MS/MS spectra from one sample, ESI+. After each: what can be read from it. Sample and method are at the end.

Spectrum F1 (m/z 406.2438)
{255.159, 100.0} "C14H23O4+"
{213.112, 76.4} "C11H17O4+"
{95.086, 73.0} "C7H11+"
{371.206, 47.7} "C19H31O7+"
{83.086, 41.7} "C6H11+"
{245.138, 36.7} "C12H21O5+"
{237.148, 35.0}
{219.138, 32.5} "C14H19O2+"
{231.123, 31.6} "C11H19O5+"
{209.154, 27.7} "C13H21O2+"
{111.081, 26.9} "C7H11O+"
{175.097, 24.1} "C8H15O4+"
{125.096, 22.4} "C8H13O+"
{227.128, 21.6} "C12H19O4+"
Ion C19H36NO8+, likely [M+NH4]+ of C19H32O8; structure open. RT = 3.7 min

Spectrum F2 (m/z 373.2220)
{83.086, 100.0} "C6H11+"
{125.096, 69.6} "C8H13O+"
{97.101, 49.8} "C7H13+"
{55.055, 49.0} "C4H7+"
{111.081, 45.3} "C7H11O+"
{107.086, 35.1} "C8H11+"
{245.139, 33.1} "C12H21O5+"
{175.097, 30.6} "C8H15O4+"
{373.222, 27.7} "C19H33O7+ precursor"
{189.113, 27.1} "C9H17O4+"
{93.070, 21.4} "C7H9+"
{81.070, 20.2} "C6H9+"
{69.070, 18.5} "C5H9+"
{129.091, 17.9} "C7H13O2+"
Best ion formula, uncertain: C19H33O7+. RT = 3.7 min

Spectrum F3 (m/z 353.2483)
{353.248, 100.0} "C24H33O2+ precursor"
{81.070, 87.5} "C6H9+"
{157.101, 47.4} "C12H13+"
{107.086, 17.3} "C8H11+"
{95.086, 17.0} "C7H11+"
{93.070, 16.4} "C7H9+"
{131.086, 16.2} "C10H11+"
{145.101, 15.4} "C11H13+"
{105.070, 13.4} "C8H9+"
{197.133, 13.0} "C15H17+"
{211.148, 11.0} "C16H19+"
{119.086, 10.5} "C9H11+"
{99.044, 10.5} "C5H7O2+"
{109.101, 10.3} "C8H13+"
The ion is C24H33O2+. Likely class: Steroids and steroid derivatives. RT = 3.7 min.
Structure candidates, most likely first: CC(CCC(=O)O)C1CCC2C3C(O)C=C4CC(O)C=CC4(C)C3CCC12C as [M+H-2H2O]+ (in silico) 8% | CC(C=CC(=O)O)C1CCC2C3C=CC4=CC=CCC4(C)C3CCC12C as [M+H]+ 5% | something else 87%

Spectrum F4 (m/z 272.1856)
{155.107, 100.0} "C9H15O2+"
{72.081, 45.1}
{95.086, 40.7} "C7H11+"
{155.071, 38.9} "C8H11O3+"
{189.055, 31.0}
{137.096, 29.4} "C9H13O+"
{118.086, 26.3}
{89.060, 25.0}
{163.133, 20.0} "C8H19O3+"
{119.086, 19.5} "C9H11+"
{109.101, 19.1} "C8H13+"
{111.044, 12.4} "C6H7O2+"
{93.070, 11.7} "C7H9+"
{107.070, 11.2} "C4H11O3+"
The ion is C14H26NO4+. RT = 3.9 min

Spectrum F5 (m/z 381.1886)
{83.086, 100.0} "C6H11+"
{381.189, 66.6} "C18H30NaO7+ precursor"
{129.091, 51.6} "C7H13O2+"
{55.055, 37.6} "C4H7+"
{301.111, 36.6}
{99.044, 16.1} "C5H7O2+"
{329.106, 15.8}
{125.096, 11.1} "C8H13O+"
{95.086, 10.7} "C7H11+"
{109.065, 10.3} "C7H9O+"
{321.168, 9.3} "C16H26NaO5+"
{81.070, 9.2} "C6H9+"
{107.086, 8.8} "C8H11+"
{93.070, 8.4} "C7H9+"
The ion is C18H30NaO7+. Another ion of the same compound would help confirm this. RT = 3.6 min

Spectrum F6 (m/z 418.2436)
{99.044, 100.0} "C5H7O2+"
{71.049, 32.9} "C4H7O+"
{294.136, 22.2}
{75.027, 19.6}
{294.110, 18.4}
{55.055, 15.0} "C4H7+"
{81.070, 12.5} "C6H9+"
{83.086, 11.8} "C6H11+"
{383.206, 11.2} "C20H31O7+"
{123.081, 11.1} "C8H11O+"
{95.086, 11.1} "C7H11+"
{209.117, 10.8} "C12H17O3+"
{97.065, 9.5} "C6H9O+"
{167.107, 9.3} "C10H15O2+"
Ion C20H36NO8+, likely [M+NH4]+ of C20H32O8; structure open. RT = 3.7 min

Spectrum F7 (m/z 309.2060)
{83.049, 100.0} "C5H7O+"
{125.096, 68.1} "C8H13O+"
{149.096, 66.6} "C10H13O+"
{107.086, 60.2} "C8H11+"
{291.196, 55.9} "C18H27O3+"
{95.086, 55.4} "C7H11+"
{123.081, 54.5} "C8H11O+"
{99.044, 53.9} "C5H7O2+"
{309.205, 48.9} "C18H29O4+ precursor"
{224.074, 48.2}
{85.065, 46.9} "C5H9O+"
{273.185, 44.1}
{121.101, 42.8} "C9H13+"
{163.112, 42.5} "C11H15O+"
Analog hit: FA 18:3;O2 | [M+H-H2O]+ | delta +15.9949 | +O. 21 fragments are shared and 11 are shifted. That gives C18H29O4+. The link is tentative. RT = 3.7 min

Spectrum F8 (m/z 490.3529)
{430.332, 100.0} "C27H44NO3+"
{273.221, 55.7} "C19H29O+"
{490.353, 49.5} "C29H48NO5+ precursor"
{431.335, 30.2}
{161.133, 26.4} "C12H17+"
{383.294, 24.3} "C26H39O2+"
{255.211, 23.6} "C19H27+"
{412.321, 21.3} "C27H42NO2+"
{70.065, 20.8} "C4H8N+"
{121.065, 12.5} "C8H9O+"
{274.225, 11.5}
{161.096, 11.0} "C11H13O+"
{384.298, 9.8}
{165.091, 7.3} "C10H13O2+"
Ion C29H48NO5+, likely [M+H]+ of C29H47NO5; structure open. Likely class: Steroids and steroid derivatives. RT = 3.8 min.
Structure candidates for C29H47NO5 [M+H]+, most likely first: CC(=O)OC1CC(CO)CNC12OC1CC3C4CCC5CC(O)CCC5(C)C4CCC3(C)C1C2C (in silico) 15% | CC(=O)OC1CCC2(C)C(CCC3C2CCC2(C)C3CC3OC4(NCC(CO)CC4O)C(C)C32)C1 (in silico) 3% | something else 82%

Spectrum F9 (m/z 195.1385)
{137.096, 100.0} "C9H13O+"
{89.060, 63.1}
{121.102, 57.2} "C9H13+"
{135.117, 41.7} "C10H15+"
{195.139, 37.9} "C12H19O2+ precursor"
{177.128, 30.8} "C12H17O+"
{177.139, 27.2}
{107.086, 24.2} "C8H11+"
{135.044, 21.8}
{93.070, 19.7} "C7H9+"
{73.029, 19.6} "C3H5O2+"
{119.086, 19.5} "C9H11+"
{85.065, 18.6} "C5H9O+"
{111.081, 18.1} "C7H11O+"
The ion is C12H19O2+. RT = 3.6 min

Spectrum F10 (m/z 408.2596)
{373.222, 100.0} "C19H33O7+"
{245.139, 76.7} "C12H21O5+"
{83.086, 63.8} "C6H11+"
{125.096, 61.6} "C8H13O+"
{355.212, 36.2} "C19H31O6+"
{97.101, 34.5} "C7H13+"
{111.081, 32.7} "C7H11O+"
{227.128, 30.3}
{129.091, 27.9} "C7H13O2+"
{175.097, 27.8} "C8H15O4+"
{189.112, 26.8} "C9H17O4+"
{55.055, 26.2} "C4H7+"
{217.143, 26.1} "C11H21O4+"
{231.123, 23.0} "C11H19O5+"
Ion C19H38NO8+, likely [M+NH4]+ of C19H34O8; structure open. RT = 3.7 min

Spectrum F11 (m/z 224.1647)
{134.097, 100.0} "C9H12N+"
{143.107, 93.4} "C8H15O2+"
{125.096, 50.2} "C8H13O+"
{206.154, 27.9} "C13H20NO+"
{107.086, 23.5} "C8H11+"
{188.144, 16.1} "C13H18N+"
{97.101, 13.5} "C7H13+"
{146.097, 10.8} "C10H12N+"
{135.100, 9.3}
{71.049, 8.0} "C4H7O+"
{93.070, 6.7} "C7H9+"
{141.959, 6.7}
{144.110, 6.7}
{224.165, 5.8} "C13H22NO2+ precursor"
The ion is C13H22NO2+. RT = 3.9 min

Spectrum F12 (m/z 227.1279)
{163.112, 100.0} "C11H15O+"
{227.128, 90.1} "C12H19O4+ precursor"
{135.117, 68.8} "C10H15+"
{145.101, 32.1} "C11H13+"
{95.086, 31.5} "C7H11+"
{93.070, 22.5} "C7H9+"
{107.086, 21.4} "C8H11+"
{181.122, 16.6} "C11H17O2+"
{121.101, 16.4} "C9H13+"
{81.070, 13.3} "C6H9+"
{164.115, 13.2}
{79.054, 12.4} "C6H7+"
{119.086, 11.3} "C9H11+"
{209.117, 11.3} "C12H17O3+"
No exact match. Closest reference: Dihydroactinidiolide, CC1(C)CCCC2(C)OC(=O)C=C12 ([M+H]+ 181.1223), shifted by +46.0055 (+CH2O2). (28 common, 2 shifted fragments) Formula C12H18O4, [M+H]+. The scaffold is a hypothesis. RT = 3.6 min

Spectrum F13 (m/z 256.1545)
{163.076, 100.0} "C10H11O2+"
{105.034, 42.9} "C7H5O+"
{164.079, 10.9}
{59.050, 3.9}
{106.037, 3.5}
{239.128, 1.7}
{123.081, 1.1}
{95.086, 1.0}
{221.154, 1.0}
The ion is C13H22NO4+. Likely class: Benzene and substituted derivatives. RT = 3.9 min

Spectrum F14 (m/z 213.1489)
{81.070, 100.0} "C6H9+"
{95.086, 62.9} "C7H11+"
{93.070, 53.9} "C7H9+"
{67.055, 45.1} "C5H7+"
{83.086, 41.9} "C6H11+"
{149.133, 34.7} "C11H17+"
{73.040, 34.6}
{107.086, 29.5} "C8H11+"
{133.101, 27.6} "C10H13+"
{135.117, 27.4} "C10H15+"
{79.054, 23.3} "C6H7+"
{69.070, 22.3} "C5H9+"
{161.132, 21.6}
{159.117, 20.6} "C12H15+"
The ion is C12H21O3+. RT = 3.9 min

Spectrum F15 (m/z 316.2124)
{99.044, 100.0} "C5H7O2+"
{281.175, 55.3} "C16H25O4+"
{127.112, 51.5} "C8H15O+"
{263.164, 45.7} "C16H23O3+"
{155.107, 33.7} "C9H15O2+"
{245.154, 26.0} "C16H21O2+"
{95.086, 24.7} "C7H11+"
{71.049, 23.3} "C4H7O+"
{74.060, 21.6}
{111.081, 20.1} "C7H11O+"
{177.091, 19.5}
{200.092, 18.7} "C9H14NO4+"
{121.101, 18.3} "C9H13+"
{93.070, 17.2} "C7H9+"
The ion is C16H30NO5+. RT = 3.6 min

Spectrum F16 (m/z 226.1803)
{226.180, 100.0} "C13H24NO2+ precursor"
{180.175, 86.9} "C12H22N+"
{90.977, 67.8}
{209.154, 63.6} "C13H21O2+"
{107.086, 53.3} "C8H11+"
{81.070, 51.7} "C6H9+"
{121.101, 49.6} "C9H13+"
{83.086, 48.3} "C6H11+"
{109.101, 45.3} "C8H13+"
{95.086, 43.2} "C7H11+"
{163.148, 42.1} "C12H19+"
{149.133, 36.1} "C11H17+"
{97.101, 33.0} "C7H13+"
{93.070, 32.1} "C7H9+"
The ion is C13H24NO2+. RT = 3.8 min

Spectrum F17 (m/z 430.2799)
{162.113, 100.0} "C7H16NO3+"
{125.096, 77.6} "C8H13O+"
{107.086, 40.4} "C8H11+"
{143.107, 39.6} "C8H15O2+"
{209.118, 37.4} "C12H17O3+"
{377.232, 36.4} "C22H33O5+"
{109.101, 26.4} "C8H13+"
{123.081, 24.3} "C8H11O+"
{167.107, 23.4} "C10H15O2+"
{127.076, 23.4} "C7H11O2+"
{121.101, 22.5} "C9H13+"
{127.112, 21.4} "C8H15O+"
{81.070, 21.0} "C6H9+"
{227.128, 20.8} "C12H19O4+"
The ion is C22H40NO7+. RT = 3.8 min

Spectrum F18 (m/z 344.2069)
{183.102, 100.0} "C10H15O3+"
{327.180, 59.7} "C17H27O6+"
{326.196, 56.0} "C17H28NO5+"
{309.170, 53.5} "C17H25O5+"
{267.159, 43.1} "C15H23O4+"
{123.081, 42.7} "C8H11O+"
{125.096, 42.0} "C8H13O+"
{155.107, 39.8} "C9H15O2+"
{291.159, 37.5} "C17H23O4+"
{95.086, 32.8} "C7H11+"
{291.196, 32.2}
{273.149, 30.3} "C17H21O3+"
{107.086, 29.8} "C8H11+"
{311.222, 29.1}
The ion is C17H30NO6+. RT = 3.6 min

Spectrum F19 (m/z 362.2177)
{157.086, 100.0} "C8H13O3+"
{111.081, 26.7} "C7H11O+"
{83.086, 22.4} "C6H11+"
{97.065, 16.9} "C6H9O+"
{139.076, 14.6} "C8H11O2+"
{249.185, 14.5} "C16H25O2+"
{55.055, 9.7} "C4H7+"
{163.112, 9.7} "C11H15O+"
{293.211, 9.4}
{129.091, 9.1} "C7H13O2+"
{327.180, 7.5} "C17H27O6+"
{158.089, 7.4}
{81.070, 7.1} "C6H9+"
{121.101, 7.0} "C9H13+"
Ion C17H32NO7+, likely [M+NH4]+ of C17H28O7; structure open. RT = 3.8 min.
Structure candidates for C17H28O7 [M+NH4]+, most likely first: Monic acid A, CC(=CC(=O)O)CC1OCC(CC2OC2C(C)C(C)O)C(O)C1O 28% | something else 72%

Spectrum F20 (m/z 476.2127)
{83.086, 100.0} "C6H11+"
{175.112, 48.0} "C12H15O+"
{217.122, 47.1} "C14H17O2+"
{55.055, 39.1} "C4H7+"
{423.165, 19.3} "C21H27O9+"
{377.159, 15.4} "C20H25O7+"
{135.044, 12.6} "C8H7O2+"
{235.133, 11.9} "C14H19O3+"
{218.126, 9.1}
{97.028, 7.5} "C5H5O2+"
{281.138, 7.3} "C15H21O5+"
{176.115, 5.7}
{84.089, 5.6}
{129.091, 5.5} "C7H13O2+"
Ion C21H34NO11+, likely [M+NH4]+ of C21H30O11; structure open. RT = 3.7 min

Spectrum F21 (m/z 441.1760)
{83.086, 100.0} "C6H11+"
{55.055, 44.5} "C4H7+"
{353.248, 23.5}
{175.112, 18.6} "C12H15O+"
{217.123, 17.3} "C14H17O2+"
{377.160, 16.6} "C20H25O7+"
{97.028, 15.2} "C5H5O2+"
{371.258, 14.0}
{135.044, 13.5} "C8H7O2+"
{69.034, 12.6} "C4H5O+"
{129.091, 12.3} "C7H13O2+"
{81.034, 7.6} "C5H5O+"
{125.024, 7.2} "C6H5O3+"
{281.139, 5.5} "C15H21O5+"
Ion C21H29O10+, likely [M+H]+ of C21H28O10; structure open. RT = 3.5 min

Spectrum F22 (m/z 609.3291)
{166.086, 100.0} "C9H12NO2+"
{168.102, 66.5} "C9H14NO2+"
{293.186, 31.6} "C16H25N2O3+"
{291.170, 26.1} "C16H23N2O3+"
{148.076, 23.8} "C9H10NO+"
{150.092, 19.1} "C9H12NO+"
{167.090, 11.3}
{108.081, 9.4} "C7H10N+"
{275.176, 9.1} "C16H23N2O2+"
{180.102, 8.1} "C10H14NO2+"
{169.105, 6.6}
{273.160, 5.6} "C16H21N2O2+"
{292.174, 4.6}
{294.190, 4.3}
The ion is C33H45N4O7+. Likely class: Tetrapyrroles and derivatives. RT = 3.9 min

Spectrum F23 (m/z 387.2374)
{125.096, 100.0} "C8H13O+"
{183.102, 95.9} "C10H15O3+"
{97.101, 84.8} "C7H13+"
{189.113, 54.1} "C9H17O4+"
{165.091, 41.2} "C10H13O2+"
{55.055, 40.8} "C4H7+"
{123.081, 40.4} "C8H11O+"
{107.086, 36.6} "C8H11+"
{83.086, 34.5} "C6H11+"
{99.044, 28.4} "C5H7O2+"
{387.237, 25.4} "C20H35O7+ precursor"
{95.086, 22.2} "C7H11+"
{79.054, 21.4} "C6H7+"
{153.092, 20.9} "C9H13O2+"
The ion is C20H35O7+. RT = 3.9 min

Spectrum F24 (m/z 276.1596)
{276.159, 100.0} "C16H22NO3+ precursor"
{123.044, 27.1} "C7H7O2+"
{86.097, 23.3} "C5H12N+"
{125.096, 13.9} "C8H13O+"
{171.138, 9.6} "C10H19O2+"
{107.086, 8.2} "C8H11+"
{159.117, 7.5} "C12H15+"
{123.081, 7.4} "C8H11O+"
{138.092, 7.3} "C8H12NO+"
{81.070, 6.4} "C6H9+"
{73.065, 6.4} "C4H9O+"
{135.081, 6.0} "C9H11O+"
{121.101, 5.7} "C9H13+"
{112.076, 5.7} "C6H10NO+"
Ion C16H22NO3+, likely [M+H]+ of C16H21NO3; structure open. RT = 3.6 min.
Structure candidates for C16H21NO3 [M+H]+, most likely first: O=C(C=CCCc1ccc(O)c(O)c1)N1CCCCC1 (in silico) 22% | something else 78%

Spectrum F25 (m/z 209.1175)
{135.117, 100.0} "C10H15+"
{163.112, 83.7} "C11H15O+"
{95.086, 79.3} "C7H11+"
{93.070, 70.2} "C7H9+"
{145.101, 67.2} "C11H13+"
{107.086, 61.6} "C8H11+"
{79.054, 42.7} "C6H7+"
{149.060, 38.5} "C9H9O2+"
{81.070, 32.1} "C6H9+"
{119.086, 24.6} "C9H11+"
{67.055, 24.3} "C5H7+"
{121.101, 23.8} "C9H13+"
{83.086, 20.3} "C6H11+"
{107.049, 18.2} "C7H7O+"
The ion is C12H17O3+. RT = 3.6 min

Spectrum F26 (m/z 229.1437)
{147.117, 100.0} "C11H15+"
{229.144, 98.3} "C12H21O4+ precursor"
{165.128, 45.3} "C11H17O+"
{81.070, 25.5} "C6H9+"
{123.117, 20.1} "C9H15+"
{175.112, 18.5} "C12H15O+"
{105.070, 17.8} "C8H9+"
{157.101, 16.1} "C12H13+"
{119.086, 15.9} "C9H11+"
{121.101, 14.7} "C9H13+"
{211.133, 11.9}
{148.120, 11.7}
{91.054, 10.4} "C7H7+"
{195.138, 10.1}
[M+H]+ of C12H20O4. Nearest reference: FA 12:2;O2; the fit is partial. Belongs to fatty acid. RT = 3.7 min

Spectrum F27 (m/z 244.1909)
{226.180, 100.0} "C13H24NO2+"
{180.175, 27.3} "C12H22N+"
{227.184, 15.1}
{163.148, 14.4} "C12H19+"
{208.170, 12.4} "C13H22NO+"
{81.070, 10.0} "C6H9+"
{83.086, 8.1} "C6H11+"
{95.086, 8.0} "C7H11+"
{97.101, 7.5} "C7H13+"
{181.159, 7.1} "C12H21O+"
{107.086, 6.0} "C8H11+"
{121.101, 5.8} "C9H13+"
{198.186, 5.1} "C12H24NO+"
{173.133, 4.3} "C13H17+"
Ion C13H26NO3+, likely [M+H]+ of C13H25NO3; structure open. Likely class: Fatty Acyls. RT = 3.8 min.
Structure candidates for C13H25NO3 [M+H]+, most likely first: 13-amino-13-oxotridecanoic acid, NC(=O)CCCCCCCCCCCC(=O)O (in silico) 21% | something else 79%

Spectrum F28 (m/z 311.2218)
{193.159, 100.0} "C13H21O+"
{107.086, 83.5} "C8H11+"
{211.170, 81.9} "C13H23O2+"
{127.112, 77.3} "C8H15O+"
{125.096, 71.1} "C8H13O+"
{156.077, 64.4}
{156.011, 61.9}
{175.148, 58.2} "C13H19+"
{155.107, 53.1} "C9H15O2+"
{105.070, 46.1} "C8H9+"
{109.101, 41.1} "C8H13+"
{123.081, 41.0} "C8H11O+"
{189.128, 38.4}
{71.049, 38.3} "C4H7O+"
The ion is C18H31O4+. RT = 3.5 min

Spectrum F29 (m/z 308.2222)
{308.222, 100.0} "C18H30NO3+ precursor"
{290.211, 20.6} "C18H28NO2+"
{291.215, 4.1}
{123.081, 3.9} "C8H11O+"
{75.027, 3.4}
{125.096, 3.4} "C8H13O+"
{95.086, 2.6} "C7H11+"
{291.196, 2.4} "C18H27O3+"
{85.065, 2.3} "C5H9O+"
{107.086, 2.1} "C8H11+"
{141.091, 2.0} "C8H13O2+"
{163.112, 1.8} "C11H15O+"
{86.097, 1.8} "C5H12N+"
{99.044, 1.6} "C5H7O2+"
The ion is C18H30NO3+. RT = 3.5 min

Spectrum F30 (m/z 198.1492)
{198.149, 100.0} "C11H20NO2+ precursor"
{86.060, 68.6} "C4H8NO+"
{95.086, 15.6} "C7H11+"
{98.060, 11.5} "C5H8NO+"
{85.029, 7.4} "C4H5O2+"
{128.951, 6.4}
{71.049, 5.0} "C4H7O+"
{100.076, 5.0} "C5H10NO+"
{81.070, 4.2} "C6H9+"
{97.065, 4.2} "C6H9O+"
{123.081, 4.2} "C8H11O+"
{93.070, 4.1} "C7H9+"
{121.101, 3.8} "C9H13+"
{74.097, 3.6} "C4H12N+"
The ion is C11H20NO2+. RT = 3.6 min

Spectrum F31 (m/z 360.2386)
{99.044, 100.0} "C5H7O2+"
{209.154, 77.4} "C13H21O2+"
{163.075, 75.7} "C10H11O2+"
{307.191, 61.8} "C18H27O4+"
{81.070, 58.5} "C6H9+"
{125.096, 56.7} "C8H13O+"
{123.081, 55.3} "C8H11O+"
{109.101, 54.2} "C8H13+"
{325.201, 54.1} "C18H29O5+"
{107.086, 50.0} "C8H11+"
{153.091, 46.9} "C9H13O2+"
{101.060, 46.4} "C5H9O2+"
{127.112, 46.3} "C8H15O+"
{85.029, 44.9} "C4H5O2+"
The ion is C18H34NO6+. RT = 3.5 min

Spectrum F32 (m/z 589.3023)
{464.218, 100.0} "C26H30N3O5+"
{465.224, 72.6}
{299.139, 61.9} "C17H19N2O3+"
{348.207, 59.4} "C22H26N3O+"
{346.192, 57.0} "C22H24N3O+"
{466.233, 42.5} "C26H32N3O5+"
{333.184, 32.0} "C21H23N3O+•"
{406.212, 31.6} "C24H28N3O3+"
{421.236, 24.0} "C25H31N3O3+•"
{392.197, 21.4} "C23H26N3O3+"
{349.210, 14.8}
{589.302, 13.3} "C33H41N4O6+ precursor"
{347.195, 13.0}
{301.155, 12.5} "C17H21N2O3+"
Ion C33H41N4O6+, likely [M+H]+ of C33H40N4O6; structure open. Likely class: Tetrapyrroles and derivatives. RT = 3.8 min

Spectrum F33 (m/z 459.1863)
{83.086, 100.0} "C6H11+"
{55.055, 45.2} "C4H7+"
{175.112, 27.1} "C12H15O+"
{217.122, 21.9} "C14H17O2+"
{97.028, 13.9} "C5H5O2+"
{377.160, 13.3} "C20H25O7+"
{135.044, 10.1} "C8H7O2+"
{69.034, 10.0} "C4H5O+"
{99.044, 9.9} "C5H7O2+"
{129.091, 8.5} "C7H13O2+"
{84.089, 7.6}
{235.133, 6.3} "C14H19O3+"
{109.065, 6.1} "C7H9O+"
{423.165, 5.9} "C21H27O9+"
Ion C21H31O11+, likely [M+H]+ of C21H30O11; structure open. RT = 3.5 min

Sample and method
Source: Homo sapiens
Mass spectrometer: Q Exactive
Study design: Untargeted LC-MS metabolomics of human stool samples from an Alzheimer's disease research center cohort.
Material: stool
Title: U19 Stanford ADRC Samples
